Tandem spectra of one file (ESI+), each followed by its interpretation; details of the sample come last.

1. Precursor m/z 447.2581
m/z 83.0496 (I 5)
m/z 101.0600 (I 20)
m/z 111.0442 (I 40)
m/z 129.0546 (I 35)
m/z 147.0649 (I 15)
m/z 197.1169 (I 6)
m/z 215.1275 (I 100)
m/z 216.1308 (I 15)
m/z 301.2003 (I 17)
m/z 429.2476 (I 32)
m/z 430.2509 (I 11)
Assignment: C22H39O9+; most likely C22H38O9 as [M+H]+. No structure assigned. Likely class: Carboxylic acids and derivatives. Estimated probability 0.96. It comes off at 4.5 min.
Assigned peaks: 83.0496 C5H7O+; 101.0600 C5H9O2+; 111.0442 C6H7O2+; 129.0546 C6H9O3+; 147.0649 C6H11O4+; 197.1169 C11H17O3+; 215.1275 C11H19O4+; 301.2003 C16H29O5+; 429.2476 C22H37O8+

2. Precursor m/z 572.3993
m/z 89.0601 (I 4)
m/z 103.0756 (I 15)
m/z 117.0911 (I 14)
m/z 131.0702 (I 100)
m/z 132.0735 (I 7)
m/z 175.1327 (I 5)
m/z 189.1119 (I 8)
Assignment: C27H58NO11+; most likely C27H54O11 as [M+NH4]+. No structure assigned. Likely class: Organooxygen compounds. Estimated probability 0.97. It comes off at 4.3 min.
Candidates for C27H54O11 [M+NH4]+, with the chance of each: CC(O)COC(C)COC(C)COC(C)COC(C)COC(C)COC(C)COC(C)COC(C)C(=O)O (in silico): 0.21; CC(O)COC(C)COC(C)COC(C)C(=O)OC(C)COC(C)COC(C)COC(C)COC(C)CO: 0.06; CC(O)COC(C)COC(C)COC(C)COC(C)COC(C)COC(C)COC(C)COCCC(=O)O: 0.04; none of these: 0.69
Assigned peaks: 89.0601 C4H9O2+; 103.0756 C5H11O2+; 117.0911 C6H13O2+; 131.0702 C6H11O3+; 175.1327 C9H19O3+; 189.1119 C9H17O4+

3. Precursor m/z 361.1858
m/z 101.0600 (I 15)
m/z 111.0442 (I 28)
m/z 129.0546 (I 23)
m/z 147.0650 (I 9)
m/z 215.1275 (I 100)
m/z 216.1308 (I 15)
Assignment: C17H29O8+; most likely C17H28O8 as [M+H]+. No structure assigned. Likely class: Carboxylic acids and derivatives. Estimated probability 0.97. It comes off at 3.7 min.
Candidates for C17H28O8 [M+H]+, with the chance of each: CC(C)(COC(=O)CCCCC(=O)O)COC(=O)CCCCC(=O)O: 0.46; 6-[5-(5-carboxypentanoyloxy)pentoxy]-6-oxohexanoic acid, O=C(O)CCCCC(=O)OCCCCCOC(=O)CCCCC(=O)O: 0.10; 6-[3-(5-carboxypentanoyloxy)pentoxy]-6-oxohexanoic acid, CCC(CCOC(=O)CCCCC(=O)O)OC(=O)CCCCC(=O)O: 0.09; 6-[2-(5-carboxypentanoyloxy)pentoxy]-6-oxohexanoic acid, CCCC(COC(=O)CCCCC(=O)O)OC(=O)CCCCC(=O)O: 0.05; 6-[4-(5-carboxypentanoyloxy)pentoxy]-6-oxohexanoic acid, CC(CCCOC(=O)CCCCC(=O)O)OC(=O)CCCCC(=O)O: 0.04; none of these: 0.26
Assigned peaks: 101.0600 C5H9O2+; 111.0442 C6H7O2+; 129.0546 C6H9O3+; 147.0650 C6H11O4+; 215.1275 C11H19O4+

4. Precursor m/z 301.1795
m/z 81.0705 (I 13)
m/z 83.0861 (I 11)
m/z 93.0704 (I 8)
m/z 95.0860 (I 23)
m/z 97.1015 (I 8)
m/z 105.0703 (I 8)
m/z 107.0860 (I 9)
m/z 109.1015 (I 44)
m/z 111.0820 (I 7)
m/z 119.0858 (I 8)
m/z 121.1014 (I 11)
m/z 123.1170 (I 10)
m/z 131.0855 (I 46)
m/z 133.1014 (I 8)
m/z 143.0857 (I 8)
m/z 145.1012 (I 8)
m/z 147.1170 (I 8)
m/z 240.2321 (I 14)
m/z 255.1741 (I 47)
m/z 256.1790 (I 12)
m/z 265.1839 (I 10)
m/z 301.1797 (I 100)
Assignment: Ion formula probably C19H25O3+. Estimated probability 0.59. It comes off at 4.9 min.
Assigned peaks: 81.0705 C6H9+; 83.0861 C6H11+; 93.0704 C7H9+; 95.0860 C7H11+; 97.1015 C7H13+; 105.0703 C8H9+; 107.0860 C8H11+; 109.1015 C8H13+; 119.0858 C9H11+; 121.1014 C9H13+; 123.1170 C9H15+; 131.0855 C10H11+; 143.0857 C11H11+; 145.1012 C11H13+; 147.1170 C11H15+; 255.1741 C18H23O+; 301.1797 precursor

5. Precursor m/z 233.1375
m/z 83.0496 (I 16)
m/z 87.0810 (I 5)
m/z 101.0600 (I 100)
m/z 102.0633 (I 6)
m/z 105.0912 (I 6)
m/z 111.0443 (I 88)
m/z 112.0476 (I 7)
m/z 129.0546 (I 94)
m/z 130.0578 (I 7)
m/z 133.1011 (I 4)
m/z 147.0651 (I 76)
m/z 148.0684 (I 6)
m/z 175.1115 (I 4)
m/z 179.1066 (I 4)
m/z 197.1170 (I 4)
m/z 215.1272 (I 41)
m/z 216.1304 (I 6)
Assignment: C11H21O5+; most likely C11H20O5 as [M+H]+. No structure assigned. Likely class: Hydroxy acids and derivatives. Estimated probability 0.98. It comes off at 3.7 min.
Candidates for C11H20O5 [M+H]+, with the chance of each: neopentyl glycol adipate, CC(C)(CO)COC(=O)CCCCC(=O)O: 0.31; 6-(3-hydroxypentoxy)-6-oxohexanoic acid, CCC(O)CCOC(=O)CCCCC(=O)O: 0.04; none of these: 0.65
Assigned peaks: 83.0496 C5H7O+; 87.0810 C5H11O+; 101.0600 C5H9O2+; 105.0912 C5H13O2+; 111.0443 C6H7O2+; 129.0546 C6H9O3+; 147.0651 C6H11O4+; 179.1066 C11H15O2+; 197.1170 C11H17O3+; 215.1272 C11H19O4+

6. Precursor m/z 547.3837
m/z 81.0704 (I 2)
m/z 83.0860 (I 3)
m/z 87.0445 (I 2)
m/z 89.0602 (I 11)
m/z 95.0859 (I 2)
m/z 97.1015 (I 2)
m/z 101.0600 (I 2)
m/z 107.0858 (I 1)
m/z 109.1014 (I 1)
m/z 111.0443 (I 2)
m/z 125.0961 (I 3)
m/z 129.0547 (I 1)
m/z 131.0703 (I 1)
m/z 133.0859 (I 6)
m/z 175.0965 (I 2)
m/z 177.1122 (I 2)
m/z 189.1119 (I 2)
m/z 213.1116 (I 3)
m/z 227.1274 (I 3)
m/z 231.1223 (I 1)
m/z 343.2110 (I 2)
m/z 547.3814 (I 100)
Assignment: C27H56NaO9+; most likely C27H56O9 as [M+Na]+. No structure assigned. This ion alone may not settle the call. Estimated probability 0.90. It comes off at 5.2 min.
Assigned peaks: 81.0704 C6H9+; 83.0860 C6H11+; 87.0445 C4H7O2+; 89.0602 C4H9O2+; 95.0859 C7H11+; 97.1015 C7H13+; 101.0600 C5H9O2+; 107.0858 C8H11+; 109.1014 C8H13+; 111.0443 C6H7O2+; 125.0961 C8H13O+; 129.0547 C6H9O3+; 131.0703 C6H11O3+; 175.0965 C8H15O4+; 189.1119 C9H17O4+; 213.1116 C11H17O4+; 227.1274 C12H19O4+; 231.1223 C11H19O5+; 343.2110 C16H32NaO6+; 547.3814 precursor

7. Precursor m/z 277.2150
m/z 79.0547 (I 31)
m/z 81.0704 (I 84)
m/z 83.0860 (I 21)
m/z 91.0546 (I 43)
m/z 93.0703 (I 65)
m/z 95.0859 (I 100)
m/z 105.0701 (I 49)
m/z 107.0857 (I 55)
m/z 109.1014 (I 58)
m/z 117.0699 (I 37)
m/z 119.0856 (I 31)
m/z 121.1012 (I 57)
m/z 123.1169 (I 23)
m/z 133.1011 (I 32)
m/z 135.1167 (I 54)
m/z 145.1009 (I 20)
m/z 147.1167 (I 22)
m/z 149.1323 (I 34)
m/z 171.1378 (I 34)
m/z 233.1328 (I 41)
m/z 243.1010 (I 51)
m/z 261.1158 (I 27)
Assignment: Unknown. It comes off at 4.3 min.

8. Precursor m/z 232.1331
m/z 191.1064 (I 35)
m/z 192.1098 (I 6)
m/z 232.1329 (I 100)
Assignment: Composition C14H18NO2+; not identified further. Estimated probability 0.97. It comes off at 4.1 min.
Assigned peaks: 191.1064 C12H15O2+; 232.1329 precursor

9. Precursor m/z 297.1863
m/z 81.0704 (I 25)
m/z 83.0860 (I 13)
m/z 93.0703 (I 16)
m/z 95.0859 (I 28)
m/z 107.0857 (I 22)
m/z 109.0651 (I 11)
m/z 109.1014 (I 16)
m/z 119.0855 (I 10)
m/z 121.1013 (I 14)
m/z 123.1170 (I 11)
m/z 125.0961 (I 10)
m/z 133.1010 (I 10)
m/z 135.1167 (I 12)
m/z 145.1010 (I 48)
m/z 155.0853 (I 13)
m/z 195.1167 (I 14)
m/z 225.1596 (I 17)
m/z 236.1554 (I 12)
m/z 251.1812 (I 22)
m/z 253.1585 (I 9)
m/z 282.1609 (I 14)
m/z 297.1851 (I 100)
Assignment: Composition C20H25O2+; not identified further. Estimated probability 0.99. It comes off at 4.0 min.
Assigned peaks: 81.0704 C6H9+; 83.0860 C6H11+; 93.0703 C7H9+; 95.0859 C7H11+; 107.0857 C8H11+; 109.0651 C7H9O+; 109.1014 C8H13+; 119.0855 C9H11+; 121.1013 C9H13+; 123.1170 C9H15+; 125.0961 C8H13O+; 135.1167 C10H15+; 145.1010 C11H13+; 155.0853 C12H11+; 195.1167 C15H15+; 236.1554 C18H20+•; 251.1812 C19H23+; 253.1585 C18H21O+; 282.1609 C19H22O2+•; 297.1851 precursor

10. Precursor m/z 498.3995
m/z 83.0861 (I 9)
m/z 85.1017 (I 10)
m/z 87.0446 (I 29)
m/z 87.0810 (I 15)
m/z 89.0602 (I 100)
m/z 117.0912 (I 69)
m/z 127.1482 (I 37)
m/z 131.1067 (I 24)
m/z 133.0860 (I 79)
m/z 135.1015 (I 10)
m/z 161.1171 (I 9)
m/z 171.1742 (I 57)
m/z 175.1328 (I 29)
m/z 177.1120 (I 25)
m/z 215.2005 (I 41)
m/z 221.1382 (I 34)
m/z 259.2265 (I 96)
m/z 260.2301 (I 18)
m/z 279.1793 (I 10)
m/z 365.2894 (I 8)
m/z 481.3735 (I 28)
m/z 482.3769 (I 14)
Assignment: C25H56NO8+; most likely C25H52O8 as [M+NH4]+. No structure assigned. Estimated probability 0.99. It comes off at 5.2 min.
Assigned peaks: 83.0861 C6H11+; 85.1017 C6H13+; 87.0446 C4H7O2+; 87.0810 C5H11O+; 89.0602 C4H9O2+; 117.0912 C6H13O2+; 127.1482 C9H19+; 131.1067 C7H15O2+; 135.1015 C6H15O3+; 161.1171 C8H17O3+; 171.1742 C11H23O+; 175.1328 C9H19O3+; 215.2005 C13H27O2+; 221.1382 C10H21O5+; 259.2265 C15H31O3+; 365.2894 C19H41O6+; 481.3735 C25H53O8+

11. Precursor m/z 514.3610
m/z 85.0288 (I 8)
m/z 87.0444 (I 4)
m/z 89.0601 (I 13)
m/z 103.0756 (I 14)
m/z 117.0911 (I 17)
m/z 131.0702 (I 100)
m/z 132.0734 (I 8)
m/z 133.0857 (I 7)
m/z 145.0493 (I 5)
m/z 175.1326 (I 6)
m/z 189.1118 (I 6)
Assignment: C24H52NO10+; most likely C24H48O10 as [M+NH4]+. No structure assigned. Estimated probability 0.98. It comes off at 3.9 min.
Assigned peaks: 85.0288 C4H5O2+; 87.0444 C4H7O2+; 89.0601 C4H9O2+; 103.0756 C5H11O2+; 117.0911 C6H13O2+; 131.0702 C6H11O3+; 145.0493 C6H9O4+; 175.1326 C9H19O3+; 189.1118 C9H17O4+

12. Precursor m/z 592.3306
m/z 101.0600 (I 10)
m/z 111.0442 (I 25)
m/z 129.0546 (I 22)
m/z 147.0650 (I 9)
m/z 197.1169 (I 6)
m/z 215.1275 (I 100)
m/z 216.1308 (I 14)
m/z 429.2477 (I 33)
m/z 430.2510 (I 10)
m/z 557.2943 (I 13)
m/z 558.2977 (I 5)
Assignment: C28H50NO12+; most likely C28H46O12 as [M+NH4]+. No structure assigned. Estimated probability 0.92. It comes off at 4.9 min.
Candidates for C28H46O12 [M+NH4]+, with the chance of each: CC(C)(COC(=O)CCCCC(=O)O)COC(=O)CCCCC(=O)OCC(C)(C)COC(=O)CCCCC(=O)O (in silico): 0.22; none of these: 0.78
Assigned peaks: 101.0600 C5H9O2+; 111.0442 C6H7O2+; 129.0546 C6H9O3+; 147.0650 C6H11O4+; 197.1169 C11H17O3+; 215.1275 C11H19O4+; 429.2477 C22H37O8+; 557.2943 C28H45O11+

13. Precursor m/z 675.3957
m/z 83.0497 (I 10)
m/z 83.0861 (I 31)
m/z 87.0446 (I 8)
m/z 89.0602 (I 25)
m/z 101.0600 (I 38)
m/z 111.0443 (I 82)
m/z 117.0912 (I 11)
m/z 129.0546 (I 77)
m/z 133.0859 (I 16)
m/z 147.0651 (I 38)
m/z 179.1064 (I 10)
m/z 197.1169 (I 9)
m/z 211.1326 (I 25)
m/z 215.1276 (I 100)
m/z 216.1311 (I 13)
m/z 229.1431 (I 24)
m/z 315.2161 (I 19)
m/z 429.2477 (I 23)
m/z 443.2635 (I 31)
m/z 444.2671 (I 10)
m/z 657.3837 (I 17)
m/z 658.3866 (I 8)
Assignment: Composition C34H59O13+; not identified further. This ion alone may not settle the call. Estimated probability 0.93. It comes off at 5.1 min.
Assigned peaks: 83.0497 C5H7O+; 83.0861 C6H11+; 87.0446 C4H7O2+; 89.0602 C4H9O2+; 101.0600 C5H9O2+; 111.0443 C6H7O2+; 117.0912 C6H13O2+; 129.0546 C6H9O3+; 147.0651 C6H11O4+; 179.1064 C11H15O2+; 197.1169 C11H17O3+; 211.1326 C12H19O3+; 215.1276 C11H19O4+; 229.1431 C12H21O4+; 315.2161 C17H31O5+; 429.2477 C22H37O8+; 443.2635 C23H39O8+; 657.3837 C34H57O12+

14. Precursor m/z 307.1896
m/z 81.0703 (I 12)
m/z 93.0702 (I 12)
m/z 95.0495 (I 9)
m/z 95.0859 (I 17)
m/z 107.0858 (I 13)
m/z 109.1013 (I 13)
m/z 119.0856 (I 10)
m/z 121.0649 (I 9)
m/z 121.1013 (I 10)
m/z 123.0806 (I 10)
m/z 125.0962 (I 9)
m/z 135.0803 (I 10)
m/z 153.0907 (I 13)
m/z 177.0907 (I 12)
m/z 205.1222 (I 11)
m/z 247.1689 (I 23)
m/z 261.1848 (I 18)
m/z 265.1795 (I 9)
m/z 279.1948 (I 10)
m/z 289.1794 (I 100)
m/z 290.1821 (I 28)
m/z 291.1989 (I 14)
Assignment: Composition C18H27O4+; not identified further. Estimated probability 0.90. It comes off at 4.1 min.
Assigned peaks: 81.0703 C6H9+; 93.0702 C7H9+; 95.0495 C6H7O+; 95.0859 C7H11+; 107.0858 C8H11+; 109.1013 C8H13+; 119.0856 C9H11+; 121.0649 C8H9O+; 121.1013 C9H13+; 123.0806 C8H11O+; 125.0962 C8H13O+; 135.0803 C9H11O+; 153.0907 C9H13O2+; 177.0907 C11H13O2+; 205.1222 C13H17O2+; 247.1689 C16H23O2+; 261.1848 C17H25O2+; 265.1795 C16H25O3+; 279.1948 C17H27O3+; 289.1794 C18H25O3+

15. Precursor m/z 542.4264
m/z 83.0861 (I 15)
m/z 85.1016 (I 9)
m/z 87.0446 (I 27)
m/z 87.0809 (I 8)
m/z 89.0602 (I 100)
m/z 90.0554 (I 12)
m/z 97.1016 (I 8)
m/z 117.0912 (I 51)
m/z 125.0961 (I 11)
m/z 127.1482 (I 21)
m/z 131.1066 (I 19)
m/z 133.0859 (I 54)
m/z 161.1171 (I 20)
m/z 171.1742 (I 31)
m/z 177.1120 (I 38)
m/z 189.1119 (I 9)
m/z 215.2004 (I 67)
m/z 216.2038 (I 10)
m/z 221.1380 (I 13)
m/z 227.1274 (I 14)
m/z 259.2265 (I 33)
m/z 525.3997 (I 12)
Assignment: C27H60NO9+; most likely C27H56O9 as [M+NH4]+. No structure assigned. Estimated probability 0.99. It comes off at 5.2 min.
Candidates for C27H56O9 [M+NH4]+, with the chance of each: CCCCCCCCCOCCOCCOCCOCCOCCOCCOCCOCCOCC (in silico): 0.19; CCCCCCCCCCCOCCOCCOCCOCCOCCOCCOCCOCCO: 0.08; none of these: 0.73
Assigned peaks: 83.0861 C6H11+; 85.1016 C6H13+; 87.0446 C4H7O2+; 87.0809 C5H11O+; 89.0602 C4H9O2+; 97.1016 C7H13+; 117.0912 C6H13O2+; 125.0961 C8H13O+; 127.1482 C9H19+; 131.1066 C7H15O2+; 161.1171 C8H17O3+; 171.1742 C11H23O+; 189.1119 C9H17O4+; 215.2004 C13H27O2+; 221.1380 C10H21O5+; 227.1274 C12H19O4+; 259.2265 C15H31O3+; 525.3997 C27H57O9+

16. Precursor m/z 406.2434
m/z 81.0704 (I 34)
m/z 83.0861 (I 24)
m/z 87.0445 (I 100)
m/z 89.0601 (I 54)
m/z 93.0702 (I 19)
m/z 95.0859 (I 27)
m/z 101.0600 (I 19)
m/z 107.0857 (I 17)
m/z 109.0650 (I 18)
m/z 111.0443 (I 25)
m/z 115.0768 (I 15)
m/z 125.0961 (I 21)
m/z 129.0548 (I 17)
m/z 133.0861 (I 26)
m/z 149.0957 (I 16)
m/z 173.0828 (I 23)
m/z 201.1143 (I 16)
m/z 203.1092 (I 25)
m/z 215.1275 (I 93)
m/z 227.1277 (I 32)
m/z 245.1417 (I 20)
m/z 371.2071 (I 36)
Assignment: Composition C19H36NO8+; not identified further. Estimated probability 0.92. It comes off at 3.7 min.
Assigned peaks: 81.0704 C6H9+; 83.0861 C6H11+; 87.0445 C4H7O2+; 89.0601 C4H9O2+; 93.0702 C7H9+; 95.0859 C7H11+; 101.0600 C5H9O2+; 107.0857 C8H11+; 109.0650 C7H9O+; 111.0443 C6H7O2+; 125.0961 C8H13O+; 129.0548 C6H9O3+; 149.0957 C10H13O+; 173.0828 C11H11NO+•; 201.1143 C13H15NO+•; 215.1275 C11H19O4+; 227.1277 C12H19O4+; 371.2071 C19H31O7+

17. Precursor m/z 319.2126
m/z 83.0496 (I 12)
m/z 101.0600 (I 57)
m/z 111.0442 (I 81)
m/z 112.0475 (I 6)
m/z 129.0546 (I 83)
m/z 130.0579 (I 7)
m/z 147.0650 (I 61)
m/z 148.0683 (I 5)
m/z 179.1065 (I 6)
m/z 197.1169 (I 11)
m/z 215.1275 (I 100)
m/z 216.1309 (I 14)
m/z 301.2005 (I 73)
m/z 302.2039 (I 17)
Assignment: C16H31O6+; most likely C16H30O6 as [M+H]+. No structure assigned. Likely class: Fatty Acyls. Estimated probability 0.99. It comes off at 3.8 min.
Candidates for C16H30O6 [M+H]+, with the chance of each: bis(3-hydroxy-2,2-dimethylpropyl) hexanedioate, CC(C)(CO)COC(=O)CCCCC(=O)OCC(C)(C)CO: 0.21; bis(5-hydroxypentyl) hexanedioate, O=C(CCCCC(=O)OCCCCCO)OCCCCCO: 0.05; none of these: 0.74
Assigned peaks: 83.0496 C5H7O+; 101.0600 C5H9O2+; 111.0442 C6H7O2+; 129.0546 C6H9O3+; 147.0650 C6H11O4+; 215.1275 C11H19O4+; 301.2005 C16H29O5+

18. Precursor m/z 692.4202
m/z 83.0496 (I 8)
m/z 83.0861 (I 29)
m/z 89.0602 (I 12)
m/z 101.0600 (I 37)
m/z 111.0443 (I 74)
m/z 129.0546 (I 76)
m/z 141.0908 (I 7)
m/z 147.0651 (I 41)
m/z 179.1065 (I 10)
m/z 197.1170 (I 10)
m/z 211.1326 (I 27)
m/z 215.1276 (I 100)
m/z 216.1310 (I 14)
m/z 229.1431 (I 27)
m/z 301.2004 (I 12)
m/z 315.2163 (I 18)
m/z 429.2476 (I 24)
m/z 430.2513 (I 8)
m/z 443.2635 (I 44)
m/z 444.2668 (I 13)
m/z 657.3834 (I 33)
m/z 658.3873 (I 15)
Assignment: C34H62NO13+; most likely C34H58O13 as [M+NH4]+. No structure assigned. Estimated probability 0.97. It comes off at 5.2 min.
Assigned peaks: 83.0496 C5H7O+; 83.0861 C6H11+; 89.0602 C4H9O2+; 101.0600 C5H9O2+; 111.0443 C6H7O2+; 129.0546 C6H9O3+; 141.0908 C8H13O2+; 147.0651 C6H11O4+; 179.1065 C11H15O2+; 197.1170 C11H17O3+; 211.1326 C12H19O3+; 215.1276 C11H19O4+; 229.1431 C12H21O4+; 301.2004 C16H29O5+; 315.2163 C17H31O5+; 429.2476 C22H37O8+; 443.2635 C23H39O8+; 657.3834 C34H57O12+

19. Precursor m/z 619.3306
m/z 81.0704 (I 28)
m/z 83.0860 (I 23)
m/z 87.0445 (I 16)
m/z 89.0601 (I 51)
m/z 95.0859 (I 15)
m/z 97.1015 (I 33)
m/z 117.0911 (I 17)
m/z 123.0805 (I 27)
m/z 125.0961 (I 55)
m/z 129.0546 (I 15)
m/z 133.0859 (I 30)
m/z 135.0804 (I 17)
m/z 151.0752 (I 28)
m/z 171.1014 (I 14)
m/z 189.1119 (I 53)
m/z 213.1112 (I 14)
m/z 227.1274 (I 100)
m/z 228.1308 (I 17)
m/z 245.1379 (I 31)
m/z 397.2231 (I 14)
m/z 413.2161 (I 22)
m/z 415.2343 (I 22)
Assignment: Composition C30H51O13+; not identified further. This ion alone may not settle the call. Estimated probability 0.93. It comes off at 4.5 min.
Assigned peaks: 81.0704 C6H9+; 83.0860 C6H11+; 87.0445 C4H7O2+; 89.0601 C4H9O2+; 95.0859 C7H11+; 97.1015 C7H13+; 117.0911 C6H13O2+; 123.0805 C8H11O+; 125.0961 C8H13O+; 129.0546 C6H9O3+; 135.0804 C9H11O+; 151.0752 C9H11O2+; 171.1014 C9H15O3+; 189.1119 C9H17O4+; 213.1112 C11H17O4+; 227.1274 C12H19O4+; 245.1379 C12H21O5+; 397.2231 C21H33O7+; 413.2161 C21H33O8+; 415.2343 C21H35O8+

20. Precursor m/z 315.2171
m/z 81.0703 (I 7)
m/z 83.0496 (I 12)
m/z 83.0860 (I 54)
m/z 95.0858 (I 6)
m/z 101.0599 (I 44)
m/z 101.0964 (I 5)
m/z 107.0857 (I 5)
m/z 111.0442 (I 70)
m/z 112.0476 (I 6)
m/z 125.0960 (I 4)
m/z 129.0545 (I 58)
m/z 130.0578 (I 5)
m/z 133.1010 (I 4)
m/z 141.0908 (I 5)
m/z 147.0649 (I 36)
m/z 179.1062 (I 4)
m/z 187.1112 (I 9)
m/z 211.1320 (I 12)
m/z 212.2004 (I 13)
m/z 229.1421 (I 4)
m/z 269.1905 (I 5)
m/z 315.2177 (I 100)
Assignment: Composition C17H31O5+; not identified further. Likely class: Fatty Acyls. Estimated probability 0.95. It comes off at 3.9 min.
Assigned peaks: 81.0703 C6H9+; 83.0496 C5H7O+; 83.0860 C6H11+; 95.0858 C7H11+; 101.0599 C5H9O2+; 101.0964 C6H13O+; 107.0857 C8H11+; 111.0442 C6H7O2+; 125.0960 C8H13O+; 129.0545 C6H9O3+; 141.0908 C8H13O2+; 147.0649 C6H11O4+; 315.2177 precursor

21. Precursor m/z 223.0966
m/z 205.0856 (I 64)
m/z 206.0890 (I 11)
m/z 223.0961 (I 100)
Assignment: C12H15O4+; most likely C12H14O4 as [M+H]+. No structure assigned. Estimated probability 0.95. It comes off at 4.1 min.
Assigned peaks: 205.0856 C12H13O3+; 223.0961 precursor

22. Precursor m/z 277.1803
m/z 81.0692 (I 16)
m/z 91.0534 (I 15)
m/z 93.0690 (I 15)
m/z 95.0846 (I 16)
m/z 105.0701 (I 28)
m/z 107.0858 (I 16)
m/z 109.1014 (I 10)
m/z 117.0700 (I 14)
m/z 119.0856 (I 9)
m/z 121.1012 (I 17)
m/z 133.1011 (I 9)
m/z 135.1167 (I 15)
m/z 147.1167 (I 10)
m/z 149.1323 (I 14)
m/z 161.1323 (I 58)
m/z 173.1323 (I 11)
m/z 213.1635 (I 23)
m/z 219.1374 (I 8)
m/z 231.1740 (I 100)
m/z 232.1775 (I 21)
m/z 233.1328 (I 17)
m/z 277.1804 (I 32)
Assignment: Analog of Quadrone (CC1(C)CC23C4COC(=O)C2CCC1C3CC4=O); mass difference +28.0313, +C2H4. 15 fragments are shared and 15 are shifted. Ion C17H25O3+, neutral C17H24O3. The link is tentative. It comes off at 4.2 min.
Assigned peaks: 81.0692 C6H9+; 91.0534 C7H7+; 93.0690 C7H9+; 105.0701 C8H9+; 107.0858 C8H11+; 109.1014 C8H13+; 117.0700 C9H9+; 119.0856 C9H11+; 121.1012 C9H13+; 135.1167 C10H15+; 147.1167 C11H15+; 149.1323 C11H17+; 161.1323 C12H17+; 173.1323 C13H17+; 213.1635 C16H21+; 219.1374 C14H19O2+; 231.1740 C16H23O+; 277.1804 precursor

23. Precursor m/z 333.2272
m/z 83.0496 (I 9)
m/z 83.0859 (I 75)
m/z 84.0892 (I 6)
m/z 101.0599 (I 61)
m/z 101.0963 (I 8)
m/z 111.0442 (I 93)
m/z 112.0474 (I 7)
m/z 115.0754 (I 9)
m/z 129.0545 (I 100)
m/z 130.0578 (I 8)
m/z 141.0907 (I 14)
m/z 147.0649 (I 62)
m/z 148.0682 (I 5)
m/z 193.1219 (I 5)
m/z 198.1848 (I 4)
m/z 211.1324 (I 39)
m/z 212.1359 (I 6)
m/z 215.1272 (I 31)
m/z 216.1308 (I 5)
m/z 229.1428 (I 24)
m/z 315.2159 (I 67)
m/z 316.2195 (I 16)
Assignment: C17H33O6+; most likely C17H32O6 as [M+H]+. No structure assigned. Likely class: Fatty Acyls. Estimated probability 0.99. It comes off at 3.9 min.
Assigned peaks: 83.0496 C5H7O+; 83.0859 C6H11+; 101.0599 C5H9O2+; 101.0963 C6H13O+; 111.0442 C6H7O2+; 115.0754 C6H11O2+; 129.0545 C6H9O3+; 141.0907 C8H13O2+; 147.0649 C6H11O4+; 215.1272 C11H19O4+; 229.1428 C12H21O4+; 315.2159 C17H31O5+

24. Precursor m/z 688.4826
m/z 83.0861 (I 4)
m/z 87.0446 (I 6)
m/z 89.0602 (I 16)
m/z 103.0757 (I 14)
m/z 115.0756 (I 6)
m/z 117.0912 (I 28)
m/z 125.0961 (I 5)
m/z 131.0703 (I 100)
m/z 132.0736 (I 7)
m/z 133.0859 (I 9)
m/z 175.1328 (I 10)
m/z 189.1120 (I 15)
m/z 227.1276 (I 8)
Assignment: C33H70NO13+; most likely C33H66O13 as [M+NH4]+. No structure assigned. Estimated probability 0.92. It comes off at 4.8 min.
Candidates for C33H66O13 [M+NH4]+, with the chance of each: CC(O)COC(C)COC(C)COC(C)COC(C)COC(C)COC(C)COC(C)COC(C)COC(C)COC(C)C(=O)O (in silico): 0.12; CC(O)COC(C)COC(C)COC(C)COC(C)COC(C)COC(C)COC(C)COC(C)COC(C)COCCC(=O)O: 0.06; none of these: 0.82
Assigned peaks: 83.0861 C6H11+; 87.0446 C4H7O2+; 89.0602 C4H9O2+; 103.0757 C5H11O2+; 115.0756 C6H11O2+; 117.0912 C6H13O2+; 125.0961 C8H13O+; 131.0703 C6H11O3+; 175.1328 C9H19O3+; 189.1120 C9H17O4+; 227.1276 C12H19O4+

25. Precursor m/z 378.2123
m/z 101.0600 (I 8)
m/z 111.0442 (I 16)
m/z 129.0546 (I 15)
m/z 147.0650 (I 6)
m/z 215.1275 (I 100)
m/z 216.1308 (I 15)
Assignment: C17H32NO8+; most likely C17H28O8 as [M+NH4]+. No structure assigned. Likely class: Carboxylic acids and derivatives. Estimated probability 0.99. It comes off at 3.7 min.
Candidates for C17H28O8 [M+NH4]+, with the chance of each: CC(C)(COC(=O)CCCCC(=O)O)COC(=O)CCCCC(=O)O: 0.48; 6-[5-(5-carboxypentanoyloxy)pentoxy]-6-oxohexanoic acid, O=C(O)CCCCC(=O)OCCCCCOC(=O)CCCCC(=O)O: 0.11; 6-[3-(5-carboxypentanoyloxy)pentoxy]-6-oxohexanoic acid, CCC(CCOC(=O)CCCCC(=O)O)OC(=O)CCCCC(=O)O: 0.06; 6-[4-(5-carboxypentanoyloxy)pentoxy]-6-oxohexanoic acid, CC(CCCOC(=O)CCCCC(=O)O)OC(=O)CCCCC(=O)O: 0.05; 6-[2-(5-carboxypentanoyloxy)pentoxy]-6-oxohexanoic acid, CCCC(COC(=O)CCCCC(=O)O)OC(=O)CCCCC(=O)O: 0.04; none of these: 0.26
Assigned peaks: 101.0600 C5H9O2+; 111.0442 C6H7O2+; 129.0546 C6H9O3+; 147.0650 C6H11O4+; 215.1275 C11H19O4+

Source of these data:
Listed for the study as a whole: Homo sapiens, environmental samples
MS platform: Orbitrap (Q-Exactive)
Preparation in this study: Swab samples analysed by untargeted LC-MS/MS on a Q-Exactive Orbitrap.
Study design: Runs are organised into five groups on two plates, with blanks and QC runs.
Material: swab
